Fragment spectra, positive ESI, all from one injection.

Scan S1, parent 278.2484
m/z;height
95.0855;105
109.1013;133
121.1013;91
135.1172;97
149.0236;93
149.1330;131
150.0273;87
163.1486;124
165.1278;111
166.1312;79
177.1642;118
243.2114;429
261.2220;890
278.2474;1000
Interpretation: Composition C18H32NO+; not identified further. (p = 0.98). tR 3.9 min.
Peak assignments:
95.0855: C7H11+
109.1013: C8H13+
121.1013: C9H13+
135.1172: C10H15+
149.1330: C11H17+
163.1486: C12H19+
165.1278: C11H17O+
177.1642: C13H21+
243.2114: C18H27+ (H2O + NH3 lost)
261.2220: C18H29O+ (NH3 lost)
278.2474: C18H32NO+ precursor

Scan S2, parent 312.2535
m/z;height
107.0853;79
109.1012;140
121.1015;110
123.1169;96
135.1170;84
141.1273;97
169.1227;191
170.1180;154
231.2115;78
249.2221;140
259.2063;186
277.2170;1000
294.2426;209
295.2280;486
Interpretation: Composition C18H34NO3+; not identified further. (p = 1.00). tR 3.8 min.
Peak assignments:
107.0853: C8H11+
109.1012: C8H13+
121.1015: C9H13+
123.1169: C9H15+
135.1170: C10H15+
141.1273: C9H17O+
169.1227: C10H17O2+
170.1180: C9H16NO2+
231.2115: C17H27+ (CH7NO3 lost)
249.2221: C17H29O+ (CH5NO2 lost)
259.2063: C18H27O+ (2 H2O + NH3 lost)
277.2170: C18H29O2+ (H2O + NH3 lost)
294.2426: C18H32NO2+ (H2O lost)
295.2280: C18H31O3+ (NH3 lost)

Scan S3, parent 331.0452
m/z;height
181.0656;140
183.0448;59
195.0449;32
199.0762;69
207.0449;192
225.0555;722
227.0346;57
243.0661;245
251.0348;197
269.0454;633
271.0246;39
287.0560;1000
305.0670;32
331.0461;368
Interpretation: The ion is best explained as C16H11O8+. tR 2.1 min.
Peak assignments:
181.0656: C13H9O+
183.0448: C12H7O2+
199.0762: C13H11O2+
225.0555: C14H9O3+
227.0346: C13H7O4+
243.0661: C14H11O4+ (C2O4 lost)
269.0454: C15H9O5+ (CH2O3 lost)
287.0560: C15H11O6+ (CO2 lost)
331.0461: C16H11O8+ precursor

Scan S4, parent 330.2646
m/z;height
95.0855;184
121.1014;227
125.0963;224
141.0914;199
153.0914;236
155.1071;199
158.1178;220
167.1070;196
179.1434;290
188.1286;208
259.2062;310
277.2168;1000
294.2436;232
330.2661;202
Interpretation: Composition C18H36NO4+; not identified further. (p = 0.99). tR 3.8 min.
Peak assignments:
95.0855: C7H11+
121.1014: C9H13+
125.0963: C8H13O+
141.0914: C8H13O2+
153.0914: C9H13O2+
155.1071: C9H15O2+
158.1178: C8H16NO2+
167.1070: C10H15O2+
179.1434: C12H19O+
188.1286: C9H18NO3+
259.2062: C18H27O+ (H9NO3 lost)
277.2168: C18H29O2+ (2 H2O + NH3 lost)
294.2436: C18H32NO2+ (2 H2O lost)
330.2661: C18H36NO4+ precursor

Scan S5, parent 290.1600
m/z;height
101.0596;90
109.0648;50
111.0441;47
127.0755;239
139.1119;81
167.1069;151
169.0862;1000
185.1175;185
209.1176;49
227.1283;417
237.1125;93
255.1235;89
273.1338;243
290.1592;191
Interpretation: C13H24NO6+; most likely C13H20O6 as [M+NH4]+. No structure assigned. (p = 0.91). tR 0.7 min.
Possible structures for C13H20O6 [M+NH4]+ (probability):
6,8-dioxotridecanedioic acid, O=C(O)CCCCC(=O)CC(=O)CCCCC(=O)O, p=0.05
CCC1CC(=O)OC(C)CC(=O)OC(C)CC(=O)O1, p=0.03
CC(C)(CC(=O)CC(=O)CC(C)(C)C(=O)O)C(=O)O (in silico), p=0.03
none of these, p=0.89
Peak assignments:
101.0596: C5H9O2+
109.0648: C7H9O+
111.0441: C6H7O2+
127.0755: C7H11O2+
139.1119: C9H15O+
167.1069: C10H15O2+
169.0862: C9H13O3+
185.1175: C10H17O3+
209.1176: C12H17O3+ (CH7NO3 lost)
227.1283: C12H19O4+ (CH5NO2 lost)
237.1125: C13H17O4+ (2 H2O + NH3 lost)
255.1235: C13H19O5+ (H2O + NH3 lost)
273.1338: C13H21O6+ (NH3 lost)
290.1592: C13H24NO6+ precursor

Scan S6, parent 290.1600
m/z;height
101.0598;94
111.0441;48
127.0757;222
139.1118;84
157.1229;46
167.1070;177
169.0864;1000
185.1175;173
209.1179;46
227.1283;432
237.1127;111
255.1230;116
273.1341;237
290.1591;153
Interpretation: C13H24NO6+; most likely C13H20O6 as [M+NH4]+. No structure assigned. (p = 0.91). tR 0.3 min.
Possible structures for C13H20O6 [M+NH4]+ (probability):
6,8-dioxotridecanedioic acid, O=C(O)CCCCC(=O)CC(=O)CCCCC(=O)O, p=0.05
CCC1CC(=O)OC(C)CC(=O)OC(C)CC(=O)O1, p=0.03
CC(C)(CC(=O)CC(=O)CC(C)(C)C(=O)O)C(=O)O (in silico), p=0.03
none of these, p=0.89
Peak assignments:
101.0598: C5H9O2+
111.0441: C6H7O2+
127.0757: C7H11O2+
139.1118: C9H15O+
157.1229: C9H17O2+
167.1070: C10H15O2+
169.0864: C9H13O3+
185.1175: C10H17O3+
209.1179: C12H17O3+ (CH7NO3 lost)
227.1283: C12H19O4+ (CH5NO2 lost)
237.1127: C13H17O4+ (2 H2O + NH3 lost)
255.1230: C13H19O5+ (H2O + NH3 lost)
273.1341: C13H21O6+ (NH3 lost)
290.1591: C13H24NO6+ precursor

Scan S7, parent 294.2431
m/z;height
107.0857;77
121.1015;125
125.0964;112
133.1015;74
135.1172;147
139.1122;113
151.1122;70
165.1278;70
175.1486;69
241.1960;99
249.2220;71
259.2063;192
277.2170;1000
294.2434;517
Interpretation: Composition C18H32NO2+; not identified further. (p = 1.00). tR 3.2 min.
Peak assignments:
107.0857: C8H11+
121.1015: C9H13+
125.0964: C8H13O+
133.1015: C10H13+
135.1172: C10H15+
139.1122: C9H15O+
151.1122: C10H15O+
165.1278: C11H17O+
175.1486: C13H19+
241.1960: C18H25+ (2 H2O + NH3 lost)
249.2220: C17H29O+ (CH3NO lost)
259.2063: C18H27O+ (H2O + NH3 lost)
277.2170: C18H29O2+ (NH3 lost)
294.2434: C18H32NO2+ precursor

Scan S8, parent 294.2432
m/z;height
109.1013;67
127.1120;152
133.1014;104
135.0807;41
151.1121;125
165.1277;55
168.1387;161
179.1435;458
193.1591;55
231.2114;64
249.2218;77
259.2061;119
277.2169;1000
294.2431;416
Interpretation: Composition C18H32NO2+; not identified further. (p = 0.99). tR 4.1 min.
Peak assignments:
109.1013: C8H13+
127.1120: C8H15O+
133.1014: C10H13+
135.0807: C9H11O+
151.1121: C10H15O+
165.1277: C11H17O+
168.1387: C10H18NO+
179.1435: C12H19O+
193.1591: C13H21O+
231.2114: C17H27+ (CH5NO2 lost)
249.2218: C17H29O+ (CH3NO lost)
259.2061: C18H27O+ (H2O + NH3 lost)
277.2169: C18H29O2+ (NH3 lost)
294.2431: C18H32NO2+ precursor

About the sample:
Sample origin: Homo sapiens
Acquired on: LTQ Velos ETD
Method: LC-MS/MS lipidomics, positive mode
Material: blood plasma
Data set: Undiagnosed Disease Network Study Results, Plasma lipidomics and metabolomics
